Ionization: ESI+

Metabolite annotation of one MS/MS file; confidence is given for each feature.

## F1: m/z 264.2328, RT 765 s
* 60.0442 <87.3%> "C2H6NO+"
* 69.0697 <7.4%> "C5H9+"
* 81.0696 <38.0%> "C6H9+"
* 93.0696 <22.2%> "C7H9+"
* 95.0853 <12.5%> "C7H11+"
* 107.0853 <13.3%> "C8H11+"
* 109.1009 <9.9%> "C8H13+"
* 121.1009 <100.0%> "C9H13+"
* 135.1167 <9.3%> "C10H15+"
* 149.1324 <21.9%> "C11H17+"
Interpretation: The ion is C17H30NO+. Class: Prenol lipids.
Ranked candidates for C17H29NO [M+H]+: CC(=O)NC1(C)CCC(C(C)=CC=CC(C)C)CC1 0.16 | CC(=O)NC(C)(CCC=C(C)C)C1CC=C(C)CC1 (in silico) 0.06 | CC(=O)NC12CCCC(C)(CCC3C1CC3(C)C)C2 0.04 | not listed 0.74

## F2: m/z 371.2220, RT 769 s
* 69.0695 <25.0%> "C5H9+"
* 81.0695 <19.4%> "C6H9+"
* 95.0852 <19.6%> "C7H11+"
* 107.0851 <20.8%> "C8H11+"
* 135.0436 <26.6%> "C8H7O2+"
* 165.0544 <100.0%> "C9H9O3+"
* 213.0908 <22.5%> "C14H13O2+"
* 217.0861 <20.8%> "C13H13O3+"
* 257.1172 <23.0%> "C16H17O3+"
* 339.1952 <26.4%> "C22H27O3+ (CH4O lost)"
Interpretation: The ion is C23H31O4+.

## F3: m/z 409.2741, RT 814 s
* 81.0696 <34.5%> "C6H9+"
* 93.0695 <48.1%> "C7H9+"
* 95.0488 <53.7%> "C6H7O+"
* 105.0695 <100.0%> "C8H9+"
* 107.0852 <31.0%> "C8H11+"
* 119.0852 <70.5%> "C9H11+"
* 145.1009 <54.7%> "C11H13+"
* 147.1165 <64.8%> "C11H15+"
* 157.1009 <31.5%> "C12H13+"
* 165.0908 <49.4%> "C10H13O2+"
Interpretation: The ion is C27H37O3+.

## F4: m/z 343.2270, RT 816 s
* 69.0695 <18.1%> "C5H9+"
* 81.0696 <21.0%> "C6H9+"
* 95.0852 <22.1%> "C7H11+"
* 109.1009 <19.5%> "C8H13+"
* 123.1166 <17.3%> "C9H15+"
* 133.0647 <6.4%> "C9H9O+"
* 137.1324 <7.7%> "C10H17+"
* 151.0389 <100.0%> "C8H7O3+"
* 165.0547 <17.4%> "C9H9O3+"
* 343.2283 <13.1%> "C22H31O3+ precursor"
Interpretation: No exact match. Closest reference: 4-hydroxy-3-tetratrenylbenzoic acid, CC(C)=CCCC(C)=CCCC(C)=CCCC(C)=CCc1cc(C(=O)O)ccc1O ([M+H]+ 411.2894), shifted by -68.0626 (-C5H8). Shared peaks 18, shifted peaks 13. Formula C22H30O3, [M+H]+. Most simply a prenyl unit removed, position undetermined. The formula is firmer than the structure.

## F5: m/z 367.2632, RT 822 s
* 81.0695 <63.1%> "C6H9+"
* 93.0695 <79.0%> "C7H9+"
* 95.0851 <75.4%> "C7H11+"
* 105.0695 <72.5%> "C8H9+"
* 107.0852 <64.6%> "C8H11+"
* 119.0851 <100.0%> "C9H11+"
* 131.0852 <60.9%> "C10H11+"
* 133.1009 <76.5%> "C10H13+"
* 145.1008 <79.5%> "C11H13+"
* 157.1008 <55.5%> "C12H13+"
Interpretation: The ion is C25H35O2+. Class: Prenol lipids.
Ranked candidates: CC(C=O)=CC=CC=C(C)C=CC=C(C)C=CC1C(C)=CC(O)CC1(C)C as [M+H]+ 0.19 | CC(C=O)=CC=CC=C(C)C=CC=C(C)C=CC1(O)C(C)(C)CCCC1(C)O as [M+H-H2O]+ 0.08 | not listed 0.73

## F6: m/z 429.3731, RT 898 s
* 57.0696 <16.4%> "C4H9+"
* 71.0852 <13.4%> "C5H11+"
* 149.0958 <10.7%> "C10H13O+"
* 163.1116 <19.5%> "C11H15O+"
* 165.0909 <100.0%> "C10H13O2+"
* 175.1116 <6.9%> "C12H15O+"
* 177.0910 <13.7%> "C11H13O2+"
* 191.1064 <9.9%> "C12H15O2+"
* 205.1222 <13.1%> "C13H17O2+"
* 219.1385 <7.4%> "C14H19O2+"
Interpretation: The ion is C29H49O2+. Class: Prenol lipids.

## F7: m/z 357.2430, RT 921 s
* 69.0698 <11.2%> "C5H9+"
* 81.0699 <13.7%> "C6H9+"
* 95.0855 <14.0%> "C7H11+"
* 97.1012 <5.0%> "C7H13+"
* 109.1012 <14.1%> "C8H13+"
* 123.1168 <13.8%> "C9H15+"
* 149.1325 <4.3%> "C11H17+"
* 165.0547 <100.0%> "C9H9O3+"
* 179.0704 <12.4%> "C10H11O3+"
* 357.2422 <14.0%> "C23H33O3+ precursor"
Interpretation: The ion is C23H33O3+.

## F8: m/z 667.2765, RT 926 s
* 479.2081 <44.8%>
* 515.2081 <27.1%>
* 517.2236 <92.8%>
* 563.2659 <100.0%>
* 580.2687 <75.0%> "C36H38NO6+ (CHN3O2 lost)"
* 589.2451 <93.8%>
* 590.2532 <25.9%>
* 607.2559 <23.3%>
* 621.2711 <67.7%> "C36H37N4O6+ (CH2O2 lost)"
* 649.2661 <58.9%> "C37H37N4O7+ (H2O lost)"
Interpretation: Likely formula C37H38N4O8 ([M+H]+, ion C37H39N4O8+). Class: Tetrapyrroles and derivatives.
Ranked candidates for C37H38N4O8 [M+H]+: C=CC1=C(C)C2=NC1=CC1=NC(=C(CC)C1=CO)C=C1N=C3C(=C1C)C(=O)OC(O)(C(=O)OC)C3=C1NC(=C2)C(C)C1CCC(=O)OCC 0.17 | not listed 0.83
